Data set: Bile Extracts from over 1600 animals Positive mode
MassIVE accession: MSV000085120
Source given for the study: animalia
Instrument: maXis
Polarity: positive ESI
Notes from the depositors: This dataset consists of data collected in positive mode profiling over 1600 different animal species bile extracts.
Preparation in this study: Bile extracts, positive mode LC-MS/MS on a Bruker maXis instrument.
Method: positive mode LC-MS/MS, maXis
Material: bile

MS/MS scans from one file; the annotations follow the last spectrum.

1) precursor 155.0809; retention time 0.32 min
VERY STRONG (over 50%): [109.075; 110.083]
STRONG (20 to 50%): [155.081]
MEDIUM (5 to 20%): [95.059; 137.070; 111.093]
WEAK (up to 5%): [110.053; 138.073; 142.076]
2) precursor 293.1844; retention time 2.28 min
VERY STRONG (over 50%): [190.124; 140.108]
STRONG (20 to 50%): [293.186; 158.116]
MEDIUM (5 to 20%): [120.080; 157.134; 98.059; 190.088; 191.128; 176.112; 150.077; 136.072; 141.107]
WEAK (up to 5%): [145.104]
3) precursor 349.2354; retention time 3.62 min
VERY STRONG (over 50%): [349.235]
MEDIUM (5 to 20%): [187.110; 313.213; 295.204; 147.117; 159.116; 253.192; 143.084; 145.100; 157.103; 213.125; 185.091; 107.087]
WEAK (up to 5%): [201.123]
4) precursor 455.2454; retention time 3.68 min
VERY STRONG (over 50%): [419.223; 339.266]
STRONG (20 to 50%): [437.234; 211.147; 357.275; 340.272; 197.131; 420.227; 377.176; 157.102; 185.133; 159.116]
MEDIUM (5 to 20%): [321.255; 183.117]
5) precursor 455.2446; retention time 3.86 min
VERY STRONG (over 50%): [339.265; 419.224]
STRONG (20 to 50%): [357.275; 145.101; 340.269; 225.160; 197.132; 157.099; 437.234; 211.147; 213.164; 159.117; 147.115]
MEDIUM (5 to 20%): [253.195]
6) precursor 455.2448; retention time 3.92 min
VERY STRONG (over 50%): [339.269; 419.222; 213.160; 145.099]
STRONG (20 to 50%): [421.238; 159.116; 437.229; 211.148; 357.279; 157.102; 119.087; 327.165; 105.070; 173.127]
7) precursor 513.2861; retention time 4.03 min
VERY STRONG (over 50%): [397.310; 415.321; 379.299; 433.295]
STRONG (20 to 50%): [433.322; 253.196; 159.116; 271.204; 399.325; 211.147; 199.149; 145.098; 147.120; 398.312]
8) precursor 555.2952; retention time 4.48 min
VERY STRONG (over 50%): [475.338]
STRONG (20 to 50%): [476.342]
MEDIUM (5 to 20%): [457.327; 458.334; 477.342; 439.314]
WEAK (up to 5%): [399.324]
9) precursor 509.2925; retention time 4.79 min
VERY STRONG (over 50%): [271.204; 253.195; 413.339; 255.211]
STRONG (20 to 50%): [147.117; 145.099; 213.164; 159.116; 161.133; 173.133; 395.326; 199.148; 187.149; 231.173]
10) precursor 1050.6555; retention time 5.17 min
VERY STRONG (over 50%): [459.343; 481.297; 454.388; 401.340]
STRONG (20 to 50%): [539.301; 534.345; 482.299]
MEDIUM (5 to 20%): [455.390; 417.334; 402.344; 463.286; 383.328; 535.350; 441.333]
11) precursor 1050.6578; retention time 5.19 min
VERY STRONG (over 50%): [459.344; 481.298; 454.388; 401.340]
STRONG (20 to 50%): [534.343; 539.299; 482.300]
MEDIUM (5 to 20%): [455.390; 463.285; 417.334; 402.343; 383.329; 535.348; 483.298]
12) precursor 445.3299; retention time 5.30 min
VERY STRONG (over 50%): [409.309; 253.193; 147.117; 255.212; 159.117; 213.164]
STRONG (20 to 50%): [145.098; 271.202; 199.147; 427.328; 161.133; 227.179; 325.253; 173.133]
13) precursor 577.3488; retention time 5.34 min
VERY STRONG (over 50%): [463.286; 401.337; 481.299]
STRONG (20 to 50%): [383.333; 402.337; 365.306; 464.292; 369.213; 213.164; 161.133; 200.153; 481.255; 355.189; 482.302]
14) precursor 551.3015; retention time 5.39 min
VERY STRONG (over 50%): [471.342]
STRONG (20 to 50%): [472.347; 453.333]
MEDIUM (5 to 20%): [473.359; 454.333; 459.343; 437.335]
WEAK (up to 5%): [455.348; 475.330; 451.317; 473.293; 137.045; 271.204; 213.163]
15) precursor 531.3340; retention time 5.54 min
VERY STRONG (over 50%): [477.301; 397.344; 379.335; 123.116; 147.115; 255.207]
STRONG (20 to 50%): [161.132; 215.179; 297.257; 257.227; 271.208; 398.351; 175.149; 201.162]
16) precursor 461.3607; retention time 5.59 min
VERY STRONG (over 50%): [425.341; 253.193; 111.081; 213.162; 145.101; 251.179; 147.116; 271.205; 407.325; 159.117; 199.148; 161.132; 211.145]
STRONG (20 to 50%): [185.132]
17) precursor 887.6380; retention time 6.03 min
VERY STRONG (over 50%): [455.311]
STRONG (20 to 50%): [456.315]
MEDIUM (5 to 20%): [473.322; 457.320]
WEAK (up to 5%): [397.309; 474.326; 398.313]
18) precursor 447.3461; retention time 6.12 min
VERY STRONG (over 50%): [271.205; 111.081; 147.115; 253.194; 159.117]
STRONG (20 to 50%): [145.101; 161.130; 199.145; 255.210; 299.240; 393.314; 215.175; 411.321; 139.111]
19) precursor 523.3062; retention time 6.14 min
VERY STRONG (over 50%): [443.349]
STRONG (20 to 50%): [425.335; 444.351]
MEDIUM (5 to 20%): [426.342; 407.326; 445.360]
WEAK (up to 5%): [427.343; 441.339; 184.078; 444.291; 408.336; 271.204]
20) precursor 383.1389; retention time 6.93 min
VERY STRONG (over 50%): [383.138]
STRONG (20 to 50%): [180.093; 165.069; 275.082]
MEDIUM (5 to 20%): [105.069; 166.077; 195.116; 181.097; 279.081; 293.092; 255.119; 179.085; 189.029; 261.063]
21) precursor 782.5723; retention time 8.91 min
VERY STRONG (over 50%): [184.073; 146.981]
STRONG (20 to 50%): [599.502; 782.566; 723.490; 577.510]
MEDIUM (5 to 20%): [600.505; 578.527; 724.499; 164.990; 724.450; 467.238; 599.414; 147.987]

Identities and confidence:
1 (155.0809): Composition C7H11N2O2+; not identified further. (p = 1.00).
Chance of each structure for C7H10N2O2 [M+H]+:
2-(3,5-dimethylimidazol-4-yl)acetic acid, Cc1ncn(C)c1CC(=O)O: 0.09
2-(2,3-dimethylimidazol-4-yl)acetic acid, Cc1ncc(CC(=O)O)n1C: 0.03
other: 0.88
Peaks:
95.059 C5H7N2+ (C2H4O2 lost)
109.075 C6H9N2+ (CH2O2 lost)
111.093 C6H11N2+ (CO2 lost)
137.070 C7H9N2O+ (H2O lost)
155.081 C7H11N2O2+ precursor
2 (293.1844): Likely formula C16H24N2O3 ([M+H]+, ion C16H25N2O3+). (p = 0.92).
Peaks:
98.059 C5H8NO+ (C11H17NO2 lost)
120.080 C8H10N+ (C8H15NO3 lost)
140.108 C8H14NO+ (C8H11NO2 lost)
157.134 C8H17N2O+ (C8H8O2 lost)
158.116 C8H16NO2+ (C8H9NO lost)
190.124 C12H16NO+ (C4H9NO2 lost)
293.186 C16H25N2O3+ precursor
3 (349.2354): Composition C21H33O4+; not identified further. (p = 0.97).
Chance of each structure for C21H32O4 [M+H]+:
CC(=O)C1CCC2C3C(O)C=C4CC(O)CCC4(C)C3C(O)CC12C: 0.05
CC(=O)C1CC(O)C2C3CC=C4CC(O)CCC4(C)C3C(O)CC12C: 0.04
CC(=O)C1C(O)CC2C3CC=C4CC(O)CCC4(C)C3C(O)CC21C: 0.04
other: 0.87
Peaks:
143.084 C11H11+
145.100 C11H13+
147.117 C11H15+
159.116 C12H15+ (C9H18O4 lost)
187.110 C13H15O+ (C8H18O3 lost)
253.192 C19H25+ (C2H8O4 lost)
295.204 C21H27O+ (3 H2O lost)
313.213 C21H29O2+ (2 H2O lost)
349.235 C21H33O4+ precursor
4 (455.2454): Composition C24H39O6S+; not identified further.
Peaks:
157.102 C12H13+
159.116 C12H15+
183.117 C14H15+
185.133 C14H17+
197.131 C15H17+
211.147 C16H19+
357.275 C24H37O2+ (H2O4S lost)
377.176 C21H29O4S+ (C3H10O2 lost)
419.223 C24H35O4S+ (2 H2O lost)
437.234 C24H37O5S+ (H2O lost)
5 (455.2446): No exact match. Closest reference: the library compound, CC(CCCC(C)(O)COS(=O)(=O)O)C1CCC2C3C(O)CC4CC(O)CCC4(C)C3CC(O)C12C ([M+H-2H2O]+ 497.2931), shifted by -42.0470 (-C3H6). Ion formula C24H39O6S+. The scaffold is a hypothesis.
Peaks:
145.101 C11H13+
159.117 C12H15+
197.132 C15H17+
211.147 C16H19+
213.164 C16H21+
253.195 C19H25+
357.275 C24H37O2+ (H2O4S lost)
419.224 C24H35O4S+ (2 H2O lost)
437.234 C24H37O5S+ (H2O lost)
6 (455.2448): Composition C24H39O6S+; not identified further.
Peaks:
105.070 C8H9+
119.087 C6H15S+
157.102 C12H13+
159.116 C12H15+
211.148 C16H19+
339.269 C21H39OS+ (C3O5 lost)
357.279 C24H37O2+ (H2O4S lost)
419.222 C24H35O4S+ (2 H2O lost)
7 (513.2861): Composition C27H45O7S+; not identified further. (p = 0.97).
Peaks:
147.120 C8H19S+
159.116 C12H15+
199.149 C15H19+
211.147 C16H19+
271.204 C19H27O+
379.299 C24H43OS+ (C3H2O6 lost)
397.310 C24H45O2S+ (C3O5 lost)
415.321 C27H43O3+ (H2O4S lost)
8 (555.2952): Composition C27H48NaO8S+; not identified further. (p = 1.00).
Peaks:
457.327 C27H46NaO4+ (H2O4S lost)
475.338 C27H48NaO5+ (SO3 lost)
9 (509.2925): Composition C28H45O6S+; not identified further.
Peaks:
145.099 C11H13+
147.117 C11H15+
159.116 C12H15+
161.133 C12H17+
173.133 C13H17+
187.149 C14H19+
199.148 C15H19+
213.164 C16H21+
231.173 C16H23O+
253.195 C19H25+
255.211 C19H27+
271.204 C19H27O+
413.339 C28H45O2+ (O4S lost)
10 (1050.6555): Likely formula C27H48O7S ([2M+NH4]+, ion C54H100NO14S2+). This ion alone may not settle the call.
Peaks:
383.328 C27H43O+
401.340 C27H45O2+
417.334 C27H45O3+
441.333 C29H45O3+
454.388 C27H52NO4+
459.343 C29H47O4+
11 (1050.6578): Likely formula C27H48O7S ([2M+NH4]+, ion C54H100NO14S2+). This ion alone may not settle the call. (p = 0.92).
Peaks:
383.329 C27H43O+
401.340 C27H45O2+
417.334 C27H45O3+
454.388 C27H52NO4+
459.344 C29H47O4+
12 (445.3299): Composition C28H45O4+; not identified further. (p = 0.99).
Peaks:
147.117 C11H15+
159.117 C12H15+
161.133 C12H17+
173.133 C13H17+
199.147 C15H19+
213.164 C16H21+
227.179 C17H23+
253.193 C19H25+ (C9H20O4 lost)
255.212 C19H27+ (C9H18O4 lost)
325.253 C23H33O+ (C5H12O3 lost)
409.309 C28H41O2+ (2 H2O lost)
13 (577.3488): No confident match or formula.
14 (551.3015): Likely formula C28H48O7S ([M+Na]+, ion C28H48NaO7S+). (p = 0.95).
Peaks:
453.333 C28H46NaO3+ (H2O4S lost)
455.348 C28H48NaO3+ (O4S lost)
459.343 C27H48NaO4+ (CO3S lost)
471.342 C28H48NaO4+ (SO3 lost)
15 (531.3340): Likely formula C28H50O7S ([M+H]+, ion C28H51O7S+).
Peaks:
123.116 C9H15+
161.132 C12H17+
175.149 C13H19+
201.162 C15H21+
215.179 C16H23+
477.301 C28H45O4S+ (3 H2O lost)
16 (461.3607): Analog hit: 5beta-Bufol | CC(CCCC(C)(O)CO)C1CCC2C3C(O)CC4CC(O)CCC4(C)C3CC(O)C12C | [M+H-2H2O]+ | delta +44.0262 | +C2H4O. Ion formula C29H49O4+. Treat the relationship as a lead only.
Peaks:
145.101 C11H13+
147.116 C11H15+
159.117 C12H15+
161.132 C12H17+
185.132 C14H17+
199.148 C15H19+
213.162 C16H21+
253.193 C19H25+
271.205 C19H27O+ (C10H22O3 lost)
425.341 C29H45O2+ (2 H2O lost)
17 (887.6380): Composition C54H88NaO8+; not identified further. (p = 0.91)
18 (447.3461): Composition C28H47O4+; not identified further. (p = 0.90).
Peaks:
111.081 C7H11O+
139.111 C9H15O+
145.101 C11H13+
159.117 C12H15+
255.210 C19H27+ (C9H20O4 lost)
271.205 C19H27O+ (C9H20O3 lost)
393.314 C28H41O+ (3 H2O lost)
411.321 C28H43O2+ (2 H2O lost)
19 (523.3062): Likely formula C27H48O6S ([M+Na]+, ion C27H48NaO6S+). Likely class: Steroids and steroid derivatives.
Peaks:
425.335 C27H46NaO2+ (H2O4S lost)
443.349 C27H48NaO3+ (SO3 lost)
20 (383.1389): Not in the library, but it fragments like Tri-o-tolyl phosphate (Cc1ccccc1OP(=O)(Oc1ccccc1C)Oc1ccccc1C) offset by +14.0157 = +CH2. Likely C22H23O4P, observed as [M+H]+. The formula is firmer than the structure.
Peaks:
105.069 C8H9+
165.069 C13H9+
179.085 C14H11+
189.029 C7H10O4P+ (C15H14 lost)
255.119 C20H15+ (C2H9O4P lost)
275.082 C15H16O3P+ (C7H8O lost)
279.081 C21H11O+ (CH13O3P lost)
293.092 C15H18O4P+ (C7H6 lost)
383.138 C22H24O4P+ precursor
21 (782.5723): Composition C42H82NNaO8P+; not identified further. (p = 1.00).
Peaks:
146.981 C2H5NaO4P+
723.490 C39H73NaO8P+ (C3H9N lost)
782.566 C42H82NNaO8P+ precursor
